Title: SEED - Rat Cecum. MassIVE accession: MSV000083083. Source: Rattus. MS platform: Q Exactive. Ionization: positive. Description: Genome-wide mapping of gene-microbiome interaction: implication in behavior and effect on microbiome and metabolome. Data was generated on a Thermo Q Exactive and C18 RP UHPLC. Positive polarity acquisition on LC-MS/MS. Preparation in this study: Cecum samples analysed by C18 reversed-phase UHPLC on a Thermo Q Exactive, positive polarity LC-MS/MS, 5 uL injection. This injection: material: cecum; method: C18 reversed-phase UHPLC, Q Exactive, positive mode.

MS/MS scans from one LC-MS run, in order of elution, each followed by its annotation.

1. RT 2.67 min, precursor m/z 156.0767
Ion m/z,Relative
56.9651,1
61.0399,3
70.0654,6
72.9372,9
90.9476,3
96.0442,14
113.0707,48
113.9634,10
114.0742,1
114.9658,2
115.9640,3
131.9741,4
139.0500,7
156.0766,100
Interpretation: Likely formula C6H9N3O2 ([M+H]+, ion C6H10N3O2+). Class: Diazines.
Structure candidates for C6H9N3O2 [M+H]+, most likely first: 6-amino-5-ethyl-1H-pyrimidine-2,4-dione, CCc1c(N)[nH]c(=O)[nH]c1=O 0.30; not listed 0.70
Peaks: 156.0766 C6H10N3O2+ (precursor); 139.0500 C6H7N2O2+; 113.0707 C5H9N2O+; 96.0442 C5H6NO+; 70.0654 C4H8N+

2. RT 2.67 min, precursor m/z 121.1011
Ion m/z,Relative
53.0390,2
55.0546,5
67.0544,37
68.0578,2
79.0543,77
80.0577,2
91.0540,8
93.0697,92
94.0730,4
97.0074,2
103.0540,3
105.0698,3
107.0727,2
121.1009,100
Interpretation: Ion formula C9H13+; adduct and structure open.
Peaks: 121.1009 C9H13+ (precursor); 93.0697 C7H9+; 91.0540 C7H7+; 79.0543 C6H7+; 67.0544 C5H7+; 55.0546 C4H7+

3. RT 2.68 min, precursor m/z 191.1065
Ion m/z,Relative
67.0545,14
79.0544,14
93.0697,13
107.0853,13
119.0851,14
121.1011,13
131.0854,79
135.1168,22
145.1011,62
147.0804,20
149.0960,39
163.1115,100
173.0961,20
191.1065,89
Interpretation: Ion formula C12H15O2+; adduct and structure open. Possibly formed in the source.
Peaks: 191.1065 C12H15O2+ (precursor); 173.0961 C12H13O+; 163.1115 C11H15O+; 149.0960 C10H13O+; 147.0804 C10H11O+; 145.1011 C11H13+; 135.1168 C10H15+; 131.0854 C10H11+; 121.1011 C9H13+; 119.0851 C9H11+; 107.0853 C8H11+; 93.0697 C7H9+; 79.0544 C6H7+; 67.0545 C5H7+
